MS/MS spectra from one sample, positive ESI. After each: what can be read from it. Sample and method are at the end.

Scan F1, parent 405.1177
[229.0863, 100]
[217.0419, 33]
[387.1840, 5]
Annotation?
C20H21O9+; most likely C20H20O9 as [M+H]+. No structure assigned. Collision energy 20.
Peaks: 229.0863 = C14H13O3+

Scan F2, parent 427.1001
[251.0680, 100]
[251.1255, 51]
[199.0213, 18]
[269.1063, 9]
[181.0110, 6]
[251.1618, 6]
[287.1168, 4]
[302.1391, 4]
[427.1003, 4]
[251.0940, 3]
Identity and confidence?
C20H20NaO9+; most likely C20H20O9 as [M+Na]+. No structure assigned. Collision energy 30.
Chance of each structure for C20H20O9 [M+Na]+: Resveratrol-3-O-glucuronide, O=C(O)C1OC(Oc2cc(O)cc(C=Cc3ccc(O)cc3)c2)C(O)C(O)C1O 25%; Resveratrol 4'-O-glucuronide, O=C(O)C1OC(Oc2ccc(C=Cc3cc(O)cc(O)c3)cc2)C(O)C(O)C1O 23%; O=C(c1ccccc1)C(O)c1ccccc1OC1OC(C(=O)O)C(O)C(O)C1O 3%; something else 49%
Peaks: 427.1003 = C20H20NaO9+ (precursor); 251.0680 = C14H12NaO3+; 199.0213 = C6H8NaO6+; 181.0110 = C6H6NaO5+

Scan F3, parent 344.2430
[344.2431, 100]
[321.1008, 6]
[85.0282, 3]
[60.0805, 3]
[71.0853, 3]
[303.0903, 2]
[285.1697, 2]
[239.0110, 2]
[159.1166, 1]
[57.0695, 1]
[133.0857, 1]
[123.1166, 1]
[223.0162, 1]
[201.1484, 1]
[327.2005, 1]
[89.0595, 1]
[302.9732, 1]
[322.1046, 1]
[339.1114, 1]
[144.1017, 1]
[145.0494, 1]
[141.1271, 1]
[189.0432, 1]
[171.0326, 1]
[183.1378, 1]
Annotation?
Lipid: CAR 11:1;O (C18H33NO5, [M+H]+). Collision energy 20.
Peaks: 344.2431 = C18H34NO5+ (precursor); 285.1697 = C15H25O5+ (C3H9N lost); 201.1484 = C11H21O3+; 183.1378 = C11H19O2+; 159.1166 = C12H15+; 145.0494 = C6H9O4+; 144.1017 = C7H14NO2+; 141.1271 = C9H17O+; 123.1166 = C9H15+; 85.0282 = C4H5O2+; 71.0853 = C5H11+; 60.0805 = C3H10N+; 57.0695 = C4H9+

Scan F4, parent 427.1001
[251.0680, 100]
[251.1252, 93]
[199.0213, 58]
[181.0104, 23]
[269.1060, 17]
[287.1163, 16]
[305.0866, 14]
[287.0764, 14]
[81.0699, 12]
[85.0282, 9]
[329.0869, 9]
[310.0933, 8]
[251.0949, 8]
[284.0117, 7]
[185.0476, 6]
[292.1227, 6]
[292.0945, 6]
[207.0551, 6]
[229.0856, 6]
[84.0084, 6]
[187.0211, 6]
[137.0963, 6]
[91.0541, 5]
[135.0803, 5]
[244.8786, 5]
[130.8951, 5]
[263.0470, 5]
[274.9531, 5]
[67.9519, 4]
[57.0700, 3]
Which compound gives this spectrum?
C20H20NaO9+; most likely C20H20O9 as [M+Na]+. No structure assigned. Collision energy 40.
Chance of each structure for C20H20O9 [M+Na]+: Resveratrol-3-O-glucuronide, O=C(O)C1OC(Oc2cc(O)cc(C=Cc3ccc(O)cc3)c2)C(O)C(O)C1O 24%; Resveratrol 4'-O-glucuronide, O=C(O)C1OC(Oc2ccc(C=Cc3cc(O)cc(O)c3)cc2)C(O)C(O)C1O 23%; O=C(c1ccccc1)C(O)c1ccccc1OC1OC(C(=O)O)C(O)C(O)C1O 3%; something else 50%
Peaks: 329.0869 = C14H17O9+ (C6H3Na lost); 305.0866 = C12H17O9+; 287.0764 = C12H15O8+; 251.0680 = C14H12NaO3+; 229.0856 = C14H13O3+; 199.0213 = C6H8NaO6+; 187.0211 = C5H8NaO6+; 181.0104 = C6H6NaO5+; 137.0963 = C9H13O+; 135.0803 = C9H11O+; 91.0541 = C7H7+; 85.0282 = C4H5O2+; 81.0699 = C6H9+

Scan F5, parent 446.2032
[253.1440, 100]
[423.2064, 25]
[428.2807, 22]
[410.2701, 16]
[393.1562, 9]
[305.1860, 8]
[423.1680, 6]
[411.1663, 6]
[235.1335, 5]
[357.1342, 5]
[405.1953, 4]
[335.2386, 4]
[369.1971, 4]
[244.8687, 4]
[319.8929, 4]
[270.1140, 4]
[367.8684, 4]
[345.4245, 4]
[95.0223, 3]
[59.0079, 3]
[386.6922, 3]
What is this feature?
C20H32NO10+; most likely C20H28O10 as [M+NH4]+. No structure assigned. Collision energy 10.
Peaks: 411.1663 = C20H27O9+ (H2O + NH3 lost); 393.1562 = C20H25O8+ (2 H2O + NH3 lost); 357.1342 = C20H21O6+ (H11NO4 lost); 253.1440 = C14H21O4+; 235.1335 = C14H19O3+

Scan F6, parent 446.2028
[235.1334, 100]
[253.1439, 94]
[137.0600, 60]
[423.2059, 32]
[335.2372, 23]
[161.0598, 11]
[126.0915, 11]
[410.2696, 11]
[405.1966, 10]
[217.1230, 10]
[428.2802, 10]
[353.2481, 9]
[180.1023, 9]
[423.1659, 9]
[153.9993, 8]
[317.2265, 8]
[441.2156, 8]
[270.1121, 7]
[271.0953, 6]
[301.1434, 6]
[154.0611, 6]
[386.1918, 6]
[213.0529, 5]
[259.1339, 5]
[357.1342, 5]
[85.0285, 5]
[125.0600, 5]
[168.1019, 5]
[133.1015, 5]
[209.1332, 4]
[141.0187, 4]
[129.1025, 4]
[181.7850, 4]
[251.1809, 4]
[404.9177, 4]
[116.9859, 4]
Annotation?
C20H32NO10+; most likely C20H28O10 as [M+NH4]+. No structure assigned. Collision energy 25.
Peaks: 357.1342 = C20H21O6+ (H11NO4 lost); 301.1434 = C18H21O4+; 253.1439 = C14H21O4+; 235.1334 = C14H19O3+; 217.1230 = C14H17O2+; 209.1332 = C16H17+; 180.1023 = C10H14NO2+; 168.1019 = C9H14NO2+; 161.0598 = C10H9O2+; 153.9993 = C2H4NO7+; 141.0187 = C6H5O4+; 137.0600 = C8H9O2+; 133.1015 = C10H13+; 125.0600 = C7H9O2+; 85.0285 = C4H5O2+

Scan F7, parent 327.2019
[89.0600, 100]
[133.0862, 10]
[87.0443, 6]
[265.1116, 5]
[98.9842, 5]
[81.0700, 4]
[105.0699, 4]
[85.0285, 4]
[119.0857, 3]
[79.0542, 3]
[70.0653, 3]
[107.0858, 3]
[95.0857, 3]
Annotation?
heptaethylene glycol, OCCOCCOCCOCCOCCOCCOCCO; C14H30O8, [M+H]+. No standard was run. Class: Organooxygen compounds. Collision energy 40.
Chance of each structure for C14H30O8 [M+H]+: heptaethylene glycol, OCCOCCOCCOCCOCCOCCOCCO 94%; something else 6%
Peaks: 133.0862 = C6H13O3+ (piece *CCOCCOCCO); 89.0600 = C4H9O2+ (piece *CCOCCO); 87.0443 = C4H7O2+; 81.0700 = C6H9+

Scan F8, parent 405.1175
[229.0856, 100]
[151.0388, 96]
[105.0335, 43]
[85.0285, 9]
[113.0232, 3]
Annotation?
C20H21O9+; most likely C20H20O9 as [M+H]+. No structure assigned. Collision energy 40.
Chance of each structure for C20H20O9 [M+H]+: COc1ccc(C(=O)c2ccccc2)c(OC2OC(C(=O)O)C(O)C(O)C2O)c1 (in silico) 20%; something else 80%
Peaks: 229.0856 = C14H13O3+; 151.0388 = C8H7O3+; 105.0335 = C7H5O+; 85.0285 = C4H5O2+

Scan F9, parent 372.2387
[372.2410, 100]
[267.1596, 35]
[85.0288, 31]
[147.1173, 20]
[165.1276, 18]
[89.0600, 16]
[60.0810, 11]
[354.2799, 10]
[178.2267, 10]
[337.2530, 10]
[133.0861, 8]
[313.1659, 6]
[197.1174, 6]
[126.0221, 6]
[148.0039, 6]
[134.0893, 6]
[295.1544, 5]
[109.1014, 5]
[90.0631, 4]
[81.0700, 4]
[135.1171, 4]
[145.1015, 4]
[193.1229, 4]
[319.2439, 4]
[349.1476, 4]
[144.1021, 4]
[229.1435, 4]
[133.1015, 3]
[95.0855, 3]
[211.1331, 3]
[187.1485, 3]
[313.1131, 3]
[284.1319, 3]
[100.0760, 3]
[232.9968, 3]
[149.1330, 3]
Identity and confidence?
Level 3: CAR 12:2;O2 | C19H33NO6 | [M+H]+. Collision energy 25.
Peaks: 372.2410 = C19H34NO6+ (precursor); 313.1659 = C16H25O6+ (C3H9N lost); 295.1544 = C16H23O5+ (C3H11NO lost); 267.1596 = C15H23O4+; 229.1435 = C12H21O4+; 211.1331 = C12H19O3+; 197.1174 = C11H17O3+; 193.1229 = C12H17O2+; 187.1485 = C14H19+; 165.1276 = C11H17O+; 149.1330 = C11H17+; 147.1173 = C11H15+; 145.1015 = C11H13+; 144.1021 = C7H14NO2+; 135.1171 = C10H15+; 133.1015 = C10H13+; 133.0861 = C6H13O3+; 109.1014 = C8H13+; 100.0760 = C5H10NO+; 95.0855 = C7H11+; 89.0600 = C4H9O2+; 85.0288 = C4H5O2+; 81.0700 = C6H9+; 60.0810 = C3H10N+

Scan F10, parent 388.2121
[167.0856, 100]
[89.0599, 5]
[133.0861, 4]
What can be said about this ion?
The ion is C22H30NO5+. Collision energy 30.
Peaks: 167.0856 = C13H11+

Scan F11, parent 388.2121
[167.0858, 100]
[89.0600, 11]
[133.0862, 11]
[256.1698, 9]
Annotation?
The ion is C22H30NO5+. Collision energy 25.
Peaks: 256.1698 = C17H22NO+; 167.0858 = C13H11+

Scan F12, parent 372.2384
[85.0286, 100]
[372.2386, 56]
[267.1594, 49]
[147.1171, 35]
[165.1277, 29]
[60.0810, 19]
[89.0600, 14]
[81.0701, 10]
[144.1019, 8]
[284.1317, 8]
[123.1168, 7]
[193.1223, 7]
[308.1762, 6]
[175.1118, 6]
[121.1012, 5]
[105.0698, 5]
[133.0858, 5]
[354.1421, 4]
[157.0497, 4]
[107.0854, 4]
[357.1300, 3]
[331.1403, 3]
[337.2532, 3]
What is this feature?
Level 3: CAR 12:2;O2 | C19H33NO6 | [M+H]+. Collision energy 30.
Peaks: 372.2386 = C19H34NO6+ (precursor); 267.1594 = C15H23O4+; 193.1223 = C12H17O2+; 175.1118 = C12H15O+; 165.1277 = C11H17O+; 147.1171 = C11H15+; 144.1019 = C7H14NO2+; 133.0858 = C6H13O3+; 123.1168 = C9H15+; 121.1012 = C9H13+; 105.0698 = C8H9+; 89.0600 = C4H9O2+; 85.0286 = C4H5O2+; 81.0701 = C6H9+; 60.0810 = C3H10N+

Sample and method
Organism listed for the study: Homo sapiens
Title: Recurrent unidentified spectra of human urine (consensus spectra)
